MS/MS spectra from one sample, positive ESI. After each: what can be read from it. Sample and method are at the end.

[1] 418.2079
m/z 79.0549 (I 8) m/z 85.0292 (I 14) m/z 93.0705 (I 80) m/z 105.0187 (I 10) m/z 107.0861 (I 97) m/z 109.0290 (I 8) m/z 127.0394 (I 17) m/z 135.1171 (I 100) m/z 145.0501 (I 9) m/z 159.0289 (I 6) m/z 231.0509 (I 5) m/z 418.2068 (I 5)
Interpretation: Ion C19H32NO9+, likely [M+NH4]+ of C19H28O9; structure open. Elutes at 16.2 min.
Assigned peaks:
  79.0549: C6H7+
  85.0292: C4H5O2+
  93.0705: C7H9+
  105.0187: C3H5O4+
  107.0861: C8H11+
  109.0290: C6H5O2+
  127.0394: C6H7O3+
  135.1171: C10H15+
  145.0501: C6H9O4+
  159.0289: C6H7O5+
  231.0509: C9H11O7+
  418.2068: C19H32NO9+ precursor

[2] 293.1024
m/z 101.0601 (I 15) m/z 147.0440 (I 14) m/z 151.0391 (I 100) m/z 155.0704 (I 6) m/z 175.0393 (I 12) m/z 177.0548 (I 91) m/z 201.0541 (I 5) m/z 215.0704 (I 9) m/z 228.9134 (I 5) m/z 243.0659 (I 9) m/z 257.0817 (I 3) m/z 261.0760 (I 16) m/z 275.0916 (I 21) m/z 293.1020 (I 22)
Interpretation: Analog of 7,8-dihydromethysticin (COC1=CC(=O)OC(CCc2ccc3c(c2)OCO3)C1); mass difference +15.9949, +O. So [M+H]+ of C15H16O6. Most simply an extra oxygen (hydroxylated or oxidized form), position undetermined. The scaffold is a hypothesis. Elutes at 16.2 min.
Assigned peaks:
  101.0601: C5H9O2+
  147.0440: C9H7O2+
  151.0391: C8H7O3+
  175.0393: C10H7O3+
  177.0548: C10H9O3+
  201.0541: C12H9O3+ (loss of C3H8O3)
  215.0704: C13H11O3+ (loss of C2H6O3)
  243.0659: C14H11O4+ (loss of CH6O2)
  257.0817: C15H13O4+ (loss of 2 H2O)
  275.0916: C15H15O5+ (loss of H2O)
  293.1020: C15H17O6+ precursor

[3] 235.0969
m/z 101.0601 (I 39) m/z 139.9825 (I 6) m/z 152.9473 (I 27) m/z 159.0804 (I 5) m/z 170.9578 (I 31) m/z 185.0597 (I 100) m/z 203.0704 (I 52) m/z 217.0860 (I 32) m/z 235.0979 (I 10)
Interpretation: The ion is C13H15O4+. Elutes at 16.4 min.
Assigned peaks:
  101.0601: C5H9O2+
  159.0804: C11H11O+ (loss of C2H4O3)
  185.0597: C12H9O2+ (loss of CH6O2)
  203.0704: C12H11O3+ (loss of CH4O)
  217.0860: C13H13O3+ (loss of H2O)
  235.0979: C13H15O4+ precursor

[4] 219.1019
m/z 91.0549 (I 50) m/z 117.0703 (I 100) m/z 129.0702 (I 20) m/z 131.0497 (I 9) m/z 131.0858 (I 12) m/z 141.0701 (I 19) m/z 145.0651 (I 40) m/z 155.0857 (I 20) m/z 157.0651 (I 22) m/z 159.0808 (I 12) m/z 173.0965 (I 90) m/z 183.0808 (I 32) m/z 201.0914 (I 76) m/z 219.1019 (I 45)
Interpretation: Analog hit: Dihydrokavain | COC1=CC(=O)OC(CCc2ccccc2)C1 | [M+H]+ | delta -14.0157 | -CH2. Likely C13H14O3, observed as [M+H]+. Probably one CH2 fewer (demethylated form or lower homolog); the site is not known. The formula is firmer than the structure. Elutes at 16.5 min.
Assigned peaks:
  91.0549: C7H7+
  117.0703: C9H9+
  129.0702: C10H9+ (loss of C3H6O3)
  131.0497: C9H7O+ (loss of C4H8O2)
  131.0858: C10H11+ (loss of C3H4O3)
  141.0701: C11H9+ (loss of C2H6O3)
  145.0651: C10H9O+ (loss of C3H6O2)
  155.0857: C12H11+ (loss of CH2O2 + H2O)
  157.0651: C11H9O+ (loss of C2H6O2)
  159.0808: C11H11O+ (loss of C2H4O2)
  173.0965: C12H13O+ (loss of CH2O2)
  183.0808: C13H11O+ (loss of 2 H2O)
  201.0914: C13H13O2+ (loss of H2O)
  219.1019: C13H15O3+ precursor

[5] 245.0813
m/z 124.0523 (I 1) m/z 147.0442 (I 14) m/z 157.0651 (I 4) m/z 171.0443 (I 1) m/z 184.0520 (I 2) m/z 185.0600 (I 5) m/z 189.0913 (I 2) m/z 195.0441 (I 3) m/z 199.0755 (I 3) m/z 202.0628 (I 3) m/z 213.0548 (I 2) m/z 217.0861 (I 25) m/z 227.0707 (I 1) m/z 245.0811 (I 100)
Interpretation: [M+H]+ of 6-[2-(4-Hydroxyphenyl)ethenyl]-4-methoxypyran-2-one (C14H12O4); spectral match. c1(C=Cc2cc(OC)cc(=O)o2)ccc(O)cc1. Elutes at 16.6 min.
Assigned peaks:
  147.0442: C9H7O2+ (loss of C5H6O2)
  157.0651: C11H9O+ (loss of C3H4O3)
  171.0443: C11H7O2+ (loss of C3H6O2)
  185.0600: C12H9O2+ (loss of C2H4O2)
  189.0913: C12H13O2+ (loss of C2O2)
  195.0441: C13H7O2+ (loss of CH6O2)
  199.0755: C13H11O2+ (loss of CH2O2)
  202.0628: C12H10O3+•
  213.0548: C13H9O3+ (loss of CH4O)
  217.0861: C13H13O3+ (loss of CO)
  227.0707: C14H11O3+ (loss of H2O)
  245.0811: C14H13O4+ precursor

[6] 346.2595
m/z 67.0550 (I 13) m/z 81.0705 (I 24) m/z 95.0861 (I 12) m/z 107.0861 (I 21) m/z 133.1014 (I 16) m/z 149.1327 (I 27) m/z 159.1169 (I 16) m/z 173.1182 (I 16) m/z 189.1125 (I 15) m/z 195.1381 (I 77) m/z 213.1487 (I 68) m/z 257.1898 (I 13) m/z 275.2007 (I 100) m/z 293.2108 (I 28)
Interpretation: Ion C18H36NO5+, likely [M+NH4]+ of C18H32O5; structure open. Class: Fatty Acyls. Elutes at 16.8 min.
Assigned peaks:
  67.0550: C5H7+
  81.0705: C6H9+
  95.0861: C7H11+
  107.0861: C8H11+
  133.1014: C10H13+
  149.1327: C11H17+
  159.1169: C12H15+
  173.1182: C9H17O3+
  189.1125: C9H17O4+
  213.1487: C12H21O3+
  257.1898: C18H25O+ (loss of H11NO4)
  275.2007: C18H27O2+ (loss of H9NO3)
  293.2108: C18H29O3+ (loss of 2 H2O + NH3)

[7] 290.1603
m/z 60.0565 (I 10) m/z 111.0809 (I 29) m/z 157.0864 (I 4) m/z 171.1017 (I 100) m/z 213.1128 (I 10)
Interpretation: Ion C13H24NO6+, likely [M+NH4]+ of C13H20O6; structure open. Elutes at 16.9 min.
Assigned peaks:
  111.0809: C7H11O+
  171.1017: C9H15O3+
  213.1128: C11H17O4+ (loss of C2H7NO2)

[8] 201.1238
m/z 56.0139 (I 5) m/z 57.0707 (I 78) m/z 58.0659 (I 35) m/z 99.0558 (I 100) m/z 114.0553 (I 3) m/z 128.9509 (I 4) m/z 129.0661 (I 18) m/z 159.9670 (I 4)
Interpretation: The ion is C9H17N2O3+. Elutes at 16.9 min.
Assigned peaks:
  56.0139: C2H2NO+
  57.0707: C4H9+
  58.0659: C3H8N+
  99.0558: C4H7N2O+
  129.0661: C5H9N2O2+ (loss of C4H8O)

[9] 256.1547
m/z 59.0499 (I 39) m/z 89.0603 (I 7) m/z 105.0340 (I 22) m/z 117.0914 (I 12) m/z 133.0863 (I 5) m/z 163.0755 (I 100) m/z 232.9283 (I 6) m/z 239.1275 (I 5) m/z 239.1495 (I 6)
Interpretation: Ion C13H22NO4+, likely [M+NH4]+ of C13H18O4; structure open. Elutes at 17.0 min.
Assigned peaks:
  59.0499: C3H7O+
  89.0603: C4H9O2+
  105.0340: C7H5O+
  117.0914: C6H13O2+
  133.0863: C6H13O3+
  163.0755: C10H11O2+ (loss of C3H11NO2)
  239.1275: C13H19O4+ (loss of NH3)
Candidates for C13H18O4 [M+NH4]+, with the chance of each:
  1-(2-hydroxypropoxy)propan-2-yl benzoate, CC(O)COCC(C)OC(=O)c1ccccc1, p=13%
  1-(1-hydroxypropan-2-yloxy)propan-2-yl benzoate, CC(CO)OCC(C)OC(=O)c1ccccc1, p=10%
  2-(2-hydroxypropoxy)propyl benzoate, CC(O)COC(C)COC(=O)c1ccccc1, p=4%
  2-(1-hydroxypropan-2-yloxy)propyl benzoate, CC(CO)OC(C)COC(=O)c1ccccc1, p=3%
  other, p=70%

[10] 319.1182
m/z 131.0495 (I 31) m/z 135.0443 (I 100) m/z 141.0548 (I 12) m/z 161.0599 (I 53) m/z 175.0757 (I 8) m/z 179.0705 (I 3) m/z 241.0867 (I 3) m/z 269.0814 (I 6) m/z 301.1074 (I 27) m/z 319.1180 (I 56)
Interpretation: Level 3: related to the [M+H]+ ion of 7,8-dihydromethysticin, COC1=CC(=O)OC(CCc2ccc3c(c2)OCO3)C1, with +C2H2O (+42.0106 Da). So [M+H]+ of C17H18O6. The link is tentative. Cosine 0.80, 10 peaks. Elutes at 17.2 min.
Assigned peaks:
  131.0495: C9H7O+
  135.0443: C8H7O2+
  161.0599: C10H9O2+
  179.0705: C10H11O3+
  241.0867: C15H13O3+ (loss of C2H6O3)
  269.0814: C16H13O4+ (loss of CH6O2)
  301.1074: C17H17O5+ (loss of H2O)
  319.1180: C17H19O6+ precursor

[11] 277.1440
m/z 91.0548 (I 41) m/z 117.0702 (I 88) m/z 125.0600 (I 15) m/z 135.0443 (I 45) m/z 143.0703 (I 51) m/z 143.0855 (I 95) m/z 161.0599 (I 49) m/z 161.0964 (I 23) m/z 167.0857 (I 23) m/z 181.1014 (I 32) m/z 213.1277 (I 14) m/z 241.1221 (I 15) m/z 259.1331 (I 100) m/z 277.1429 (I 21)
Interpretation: The ion is C16H21O4+. Elutes at 17.3 min.
Assigned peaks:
  91.0548: C7H7+
  117.0702: C9H9+
  125.0600: C7H9O2+
  135.0443: C8H7O2+
  143.0703: C7H11O3+
  143.0855: C11H11+
  161.0599: C10H9O2+
  161.0964: C11H13O+
  167.0857: C13H11+
  181.1014: C14H13+ (loss of C2H8O4)
  213.1277: C15H17O+ (loss of CH2O2 + H2O)
  241.1221: C16H17O2+ (loss of 2 H2O)
  259.1331: C16H19O3+ (loss of H2O)
  277.1429: C16H21O4+ precursor

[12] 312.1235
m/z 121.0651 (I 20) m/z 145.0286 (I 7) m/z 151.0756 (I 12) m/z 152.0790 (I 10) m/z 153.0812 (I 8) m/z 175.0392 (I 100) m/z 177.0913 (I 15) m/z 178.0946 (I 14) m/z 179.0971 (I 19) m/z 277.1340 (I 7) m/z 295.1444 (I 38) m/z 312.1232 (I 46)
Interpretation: The ion is C18H18NO4+. Elutes at 17.4 min.
Assigned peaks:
  121.0651: C8H9O+
  145.0286: C9H5O2+
  151.0756: C9H11O2+
  175.0392: C10H7O3+
  177.0913: C11H13O2+
  312.1232: C18H18NO4+ precursor

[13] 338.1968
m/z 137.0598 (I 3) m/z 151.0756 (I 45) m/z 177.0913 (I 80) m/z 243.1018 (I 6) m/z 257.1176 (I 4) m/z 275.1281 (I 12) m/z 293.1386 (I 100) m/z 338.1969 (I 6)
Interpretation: The ion is C18H28NO5+. Elutes at 17.4 min.
Assigned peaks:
  151.0756: C9H11O2+
  177.0913: C11H13O2+
  243.1018: C15H15O3+ (loss of C3H13NO2)
  275.1281: C16H19O4+ (loss of C2H9NO)
  293.1386: C16H21O5+ (loss of C2H7N)
  338.1969: C18H28NO5+ precursor

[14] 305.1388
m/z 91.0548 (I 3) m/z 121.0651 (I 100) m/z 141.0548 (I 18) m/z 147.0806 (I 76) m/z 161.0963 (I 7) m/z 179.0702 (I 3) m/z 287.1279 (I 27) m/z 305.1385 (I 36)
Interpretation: Ion C17H21O5+, likely [M+H]+ of C17H20O5; structure open. Elutes at 17.5 min.
Assigned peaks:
  121.0651: C8H9O+
  141.0548: C7H9O3+
  147.0806: C10H11O+
  161.0963: C11H13O+
  287.1279: C17H19O4+ (loss of H2O)
  305.1385: C17H21O5+ precursor
Candidates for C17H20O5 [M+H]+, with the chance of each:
  COc1ccc(CCC(O)Cc2cc(OC)cc(=O)o2)cc1 (in silico), p=14%
  other, p=86%

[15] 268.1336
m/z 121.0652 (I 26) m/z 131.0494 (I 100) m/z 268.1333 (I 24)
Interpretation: The ion is C17H18NO2+. Class: Cinnamic acids and derivatives. Elutes at 17.5 min.
Assigned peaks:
  121.0652: C8H9O+
  131.0494: C9H7O+
  268.1333: C17H18NO2+ precursor

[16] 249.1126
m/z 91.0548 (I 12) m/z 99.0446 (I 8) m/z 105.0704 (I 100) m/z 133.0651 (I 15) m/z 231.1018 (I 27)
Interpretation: Ion C14H17O4+, likely [M+H]+ of C14H16O4; structure open. Elutes at 17.5 min.
Assigned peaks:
  91.0548: C7H7+
  99.0446: C5H7O2+
  105.0704: C8H9+
  133.0651: C9H9O+
  231.1018: C14H15O3+ (loss of H2O)
Candidates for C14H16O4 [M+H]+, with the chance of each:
  COC1=CC(=O)OC(CCc2ccccc2)C1O, p=35%
  O=C(CCc1ccccc1)C1C(=O)OCC1CO (in silico), p=5%
  3-ethyl-2-hydroxy-4-oxo-6-phenylhex-2-enoic acid, CCC(C(=O)CCc1ccccc1)=C(O)C(=O)O, p=4%
  other, p=56%

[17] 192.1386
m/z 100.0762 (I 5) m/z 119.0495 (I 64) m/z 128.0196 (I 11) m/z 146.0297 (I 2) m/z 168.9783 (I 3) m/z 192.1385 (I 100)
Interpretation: The ion is C12H18NO+. Elutes at 17.5 min.
Assigned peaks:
  100.0762: C5H10NO+ (loss of C7H8)
  119.0495: C8H7O+ (loss of C4H11N)
  192.1385: C12H18NO+ precursor

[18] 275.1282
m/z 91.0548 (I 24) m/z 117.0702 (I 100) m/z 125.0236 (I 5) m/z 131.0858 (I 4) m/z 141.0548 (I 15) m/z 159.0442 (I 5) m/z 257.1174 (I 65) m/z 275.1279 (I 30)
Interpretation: The ion is C16H19O4+. Elutes at 17.6 min.
Assigned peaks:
  91.0548: C7H7+
  117.0702: C9H9+
  125.0236: C6H5O3+
  141.0548: C7H9O3+
  159.0442: C10H7O2+
  257.1174: C16H17O3+ (loss of H2O)
  275.1279: C16H19O4+ precursor

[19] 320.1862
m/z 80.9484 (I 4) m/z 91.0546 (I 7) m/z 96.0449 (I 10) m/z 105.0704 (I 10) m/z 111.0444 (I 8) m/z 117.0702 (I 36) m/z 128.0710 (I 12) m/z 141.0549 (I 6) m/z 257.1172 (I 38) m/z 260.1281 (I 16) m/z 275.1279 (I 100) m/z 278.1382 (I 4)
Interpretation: The ion is C18H26NO4+. Elutes at 17.6 min.
Assigned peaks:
  91.0546: C7H7+
  96.0449: C5H6NO+
  105.0704: C8H9+
  111.0444: C6H7O2+
  117.0702: C9H9+
  128.0710: C6H10NO2+
  141.0549: C7H9O3+
  257.1172: C16H17O3+ (loss of C2H9NO)
  260.1281: C15H18NO3+ (loss of C3H8O)
  275.1279: C16H19O4+ (loss of C2H7N)
  278.1382: C15H20NO4+ (loss of C3H6)

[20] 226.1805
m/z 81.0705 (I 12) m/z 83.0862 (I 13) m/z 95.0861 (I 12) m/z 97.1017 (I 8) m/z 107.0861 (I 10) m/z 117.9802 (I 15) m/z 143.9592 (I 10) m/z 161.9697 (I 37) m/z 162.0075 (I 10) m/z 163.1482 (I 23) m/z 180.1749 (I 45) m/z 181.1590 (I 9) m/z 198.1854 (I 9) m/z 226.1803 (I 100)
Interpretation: The ion is C13H24NO2+. Elutes at 17.7 min.
Assigned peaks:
  81.0705: C6H9+
  83.0862: C6H11+
  95.0861: C7H11+
  97.1017: C7H13+
  107.0861: C8H11+
  163.1482: C12H19+ (loss of CH5NO2)
  180.1749: C12H22N+ (loss of CH2O2)
  181.1590: C12H21O+ (loss of CH3NO)
  198.1854: C12H24NO+ (loss of CO)
  226.1803: C13H24NO2+ precursor
Candidates, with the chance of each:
  13-amino-13-oxotridecanoic acid, NC(=O)CCCCCCCCCCCC(=O)O as [M+H-H2O]+ (in silico), p=9%
  azacyclotetradecane-2,14-dione, O=C1CCCCCCCCCCCC(=O)N1 as [M+H]+, p=5%
  other, p=86%

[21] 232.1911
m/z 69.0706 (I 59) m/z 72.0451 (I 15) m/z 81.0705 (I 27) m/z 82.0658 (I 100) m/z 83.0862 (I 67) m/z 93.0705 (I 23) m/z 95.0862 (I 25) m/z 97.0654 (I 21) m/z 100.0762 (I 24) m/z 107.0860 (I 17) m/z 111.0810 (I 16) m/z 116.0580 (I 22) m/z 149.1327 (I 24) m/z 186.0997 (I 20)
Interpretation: The ion is C12H26NO3+. Elutes at 17.9 min.
Assigned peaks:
  69.0706: C5H9+
  72.0451: C3H6NO+
  81.0705: C6H9+
  82.0658: C5H8N+
  83.0862: C6H11+
  93.0705: C7H9+
  95.0862: C7H11+
  97.0654: C6H9O+
  100.0762: C5H10NO+
  107.0860: C8H11+
  111.0810: C7H11O+
  149.1327: C11H17+ (loss of CH9NO3)

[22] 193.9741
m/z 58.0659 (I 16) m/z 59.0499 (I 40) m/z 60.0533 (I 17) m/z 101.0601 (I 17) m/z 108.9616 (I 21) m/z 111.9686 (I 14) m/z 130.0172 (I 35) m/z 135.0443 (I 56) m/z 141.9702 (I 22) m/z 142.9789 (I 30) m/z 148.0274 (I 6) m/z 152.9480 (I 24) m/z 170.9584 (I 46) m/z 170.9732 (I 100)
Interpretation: Unknown. Elutes at 18.1 min.

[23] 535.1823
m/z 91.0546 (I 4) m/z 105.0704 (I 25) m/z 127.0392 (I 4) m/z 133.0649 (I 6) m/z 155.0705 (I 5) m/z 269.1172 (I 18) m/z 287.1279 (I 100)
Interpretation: The ion is C26H31O12+. Elutes at 18.2 min.
Assigned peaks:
  105.0704: C8H9+
  133.0649: C9H9O+
  155.0705: C8H11O3+
  269.1172: C17H17O3+
  287.1279: C17H19O4+

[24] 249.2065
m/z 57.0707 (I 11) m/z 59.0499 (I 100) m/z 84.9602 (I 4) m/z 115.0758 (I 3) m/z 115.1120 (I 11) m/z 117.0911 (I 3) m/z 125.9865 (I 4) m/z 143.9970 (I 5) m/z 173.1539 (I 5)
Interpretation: The ion is C13H29O4+. Class: Organooxygen compounds. Elutes at 18.2 min.
Assigned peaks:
  57.0707: C4H9+
  59.0499: C3H7O+
  115.1120: C7H15O+
  173.1539: C10H21O2+ (loss of C3H8O2)

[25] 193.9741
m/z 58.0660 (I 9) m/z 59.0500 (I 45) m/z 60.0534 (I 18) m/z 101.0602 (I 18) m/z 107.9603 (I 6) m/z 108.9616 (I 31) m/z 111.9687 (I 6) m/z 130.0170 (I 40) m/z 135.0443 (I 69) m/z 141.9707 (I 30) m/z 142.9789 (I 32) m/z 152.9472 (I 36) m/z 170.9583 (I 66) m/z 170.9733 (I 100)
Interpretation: Unassigned. Elutes at 18.3 min.

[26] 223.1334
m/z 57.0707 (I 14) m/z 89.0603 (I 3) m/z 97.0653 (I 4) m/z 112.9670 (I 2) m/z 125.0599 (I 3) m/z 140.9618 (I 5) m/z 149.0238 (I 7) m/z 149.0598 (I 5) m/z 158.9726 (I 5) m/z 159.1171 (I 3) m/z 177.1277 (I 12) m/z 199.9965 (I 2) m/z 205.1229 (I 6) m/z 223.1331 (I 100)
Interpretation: Ion C13H19O3+, likely [M+H]+ of C13H18O3; structure open. Elutes at 18.6 min.
Assigned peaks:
  57.0707: C4H9+
  97.0653: C6H9O+
  125.0599: C7H9O2+ (loss of C6H10O)
  149.0598: C9H9O2+ (loss of C4H10O)
  159.1171: C12H15+ (loss of CH2O2 + H2O)
  177.1277: C12H17O+ (loss of CH2O2)
  205.1229: C13H17O2+ (loss of H2O)
  223.1331: C13H19O3+ precursor

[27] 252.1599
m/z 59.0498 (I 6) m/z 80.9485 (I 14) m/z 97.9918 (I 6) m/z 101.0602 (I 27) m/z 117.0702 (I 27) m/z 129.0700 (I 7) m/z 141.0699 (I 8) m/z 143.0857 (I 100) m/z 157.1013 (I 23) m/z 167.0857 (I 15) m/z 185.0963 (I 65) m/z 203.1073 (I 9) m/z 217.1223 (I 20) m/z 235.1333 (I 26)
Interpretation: The ion is C14H22NO3+. Elutes at 18.7 min.
Assigned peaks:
  59.0498: C3H7O+
  101.0602: C5H9O2+
  117.0702: C9H9+
  129.0700: C10H9+
  141.0699: C11H9+
  143.0857: C11H11+
  157.1013: C12H13+ (loss of C2H9NO3)
  167.0857: C13H11+ (loss of CH11NO3)
  185.0963: C13H13O+ (loss of CH9NO2)
  203.1073: C13H15O2+ (loss of CH7NO)
  217.1223: C14H17O2+ (loss of H2O + NH3)
  235.1333: C14H19O3+ (loss of NH3)

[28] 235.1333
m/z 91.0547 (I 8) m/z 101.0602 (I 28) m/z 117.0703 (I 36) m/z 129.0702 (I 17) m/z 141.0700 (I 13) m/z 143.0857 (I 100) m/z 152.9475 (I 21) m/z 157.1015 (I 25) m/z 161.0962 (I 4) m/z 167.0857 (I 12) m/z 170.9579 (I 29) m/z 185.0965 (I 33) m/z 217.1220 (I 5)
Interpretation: The ion is C14H19O3+. Possibly an in-source product of scan 27. Elutes at 18.7 min.
Assigned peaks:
  91.0547: C7H7+
  101.0602: C5H9O2+
  117.0703: C9H9+
  129.0702: C10H9+
  141.0700: C11H9+ (loss of C3H10O3)
  143.0857: C11H11+ (loss of C3H8O3)
  157.1015: C12H13+ (loss of C2H6O3)
  167.0857: C13H11+ (loss of CH8O3)
  185.0965: C13H13O+ (loss of CH6O2)
  217.1220: C14H17O2+ (loss of H2O)

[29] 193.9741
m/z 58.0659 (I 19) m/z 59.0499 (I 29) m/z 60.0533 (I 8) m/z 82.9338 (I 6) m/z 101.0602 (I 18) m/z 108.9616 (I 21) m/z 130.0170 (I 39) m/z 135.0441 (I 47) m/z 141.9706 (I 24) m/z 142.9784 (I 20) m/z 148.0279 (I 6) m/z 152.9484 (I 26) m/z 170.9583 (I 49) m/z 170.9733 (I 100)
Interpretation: No confident match or formula. Elutes at 18.9 min.

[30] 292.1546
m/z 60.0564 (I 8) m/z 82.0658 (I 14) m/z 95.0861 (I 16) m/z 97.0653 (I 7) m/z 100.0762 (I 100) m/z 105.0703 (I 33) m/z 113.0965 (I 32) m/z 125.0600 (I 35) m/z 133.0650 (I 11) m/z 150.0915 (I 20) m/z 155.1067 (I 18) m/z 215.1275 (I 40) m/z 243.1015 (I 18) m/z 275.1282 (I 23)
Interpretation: The ion is C16H22NO4+. Elutes at 19.2 min.
Assigned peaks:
  82.0658: C5H8N+
  95.0861: C7H11+
  97.0653: C6H9O+
  100.0762: C5H10NO+
  105.0703: C8H9+
  113.0965: C7H13O+
  125.0600: C7H9O2+
  133.0650: C9H9O+
  150.0915: C9H12NO+
  155.1067: C9H15O2+
  215.1275: C11H19O4+ (loss of C5H3N)
  243.1015: C15H15O3+ (loss of CH7NO)
  275.1282: C16H19O4+ (loss of NH3)

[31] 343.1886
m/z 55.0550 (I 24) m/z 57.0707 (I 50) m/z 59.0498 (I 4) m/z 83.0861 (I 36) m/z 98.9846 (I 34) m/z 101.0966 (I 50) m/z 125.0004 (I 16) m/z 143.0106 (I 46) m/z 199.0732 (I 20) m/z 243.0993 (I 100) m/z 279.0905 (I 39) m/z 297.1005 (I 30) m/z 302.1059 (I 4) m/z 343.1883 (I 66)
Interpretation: Ion C14H32O7P+, likely [M+H]+ of C14H31O7P; structure open. Elutes at 19.3 min.
Assigned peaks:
  55.0550: C4H7+
  57.0707: C4H9+
  59.0498: C3H7O+
  83.0861: C6H11+
  98.9846: H4O4P+
  101.0966: C6H13O+
  125.0004: C2H6O4P+
  143.0106: C2H8O5P+
  199.0732: C6H16O5P+
  243.0993: C8H20O6P+
  343.1883: C14H32O7P+ precursor
Candidates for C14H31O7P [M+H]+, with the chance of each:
  bis(2-butoxyethyl) 2-hydroxyethyl phosphate, CCCCOCCOP(=O)(OCCO)OCCOCCCC, p=30%
  CCCCOCCOCCOP(=O)(O)OCCOCCCC (in silico), p=11%
  other, p=59%

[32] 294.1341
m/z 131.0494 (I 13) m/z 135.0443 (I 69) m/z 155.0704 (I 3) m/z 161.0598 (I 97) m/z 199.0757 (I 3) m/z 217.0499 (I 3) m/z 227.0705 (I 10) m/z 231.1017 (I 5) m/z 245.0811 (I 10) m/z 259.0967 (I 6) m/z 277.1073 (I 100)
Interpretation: Level 3: C15H16O5 | [M+NH4]+ | 7,8-dihydromethysticin or isomer | COC1=CC(=O)OC(CCc2ccc3c(c2)OCO3)C1. Elutes at 19.4 min.
Assigned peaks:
  131.0494: C9H7O+
  135.0443: C8H7O2+
  155.0704: C8H11O3+
  161.0598: C10H9O2+
  199.0757: C13H11O2+ (loss of C2H9NO3)
  217.0499: C12H9O4+ (loss of C3H11NO)
  227.0705: C14H11O3+ (loss of CH9NO2)
  231.1017: C14H15O3+ (loss of CH5NO2)
  245.0811: C14H13O4+ (loss of CH7NO)
  259.0967: C15H15O4+ (loss of H2O + NH3)
  277.1073: C15H17O5+ (loss of NH3)

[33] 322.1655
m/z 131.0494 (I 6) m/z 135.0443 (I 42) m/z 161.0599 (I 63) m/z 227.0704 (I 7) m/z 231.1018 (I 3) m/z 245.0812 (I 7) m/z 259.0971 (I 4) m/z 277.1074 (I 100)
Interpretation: The ion is C17H24NO5+. Elutes at 19.4 min.
Assigned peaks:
  131.0494: C9H7O+
  135.0443: C8H7O2+
  161.0599: C10H9O2+
  227.0704: C14H11O3+ (loss of C3H13NO2)
  245.0812: C14H13O4+ (loss of C3H11NO)
  259.0971: C15H15O4+ (loss of C2H9NO)
  277.1074: C15H17O5+ (loss of C2H7N)

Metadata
Sample origin: Piper methysticum
Acquired on: Q Exactive
Strain: Honokane
Material: stem
Project: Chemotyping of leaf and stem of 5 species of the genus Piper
Keywords: piper
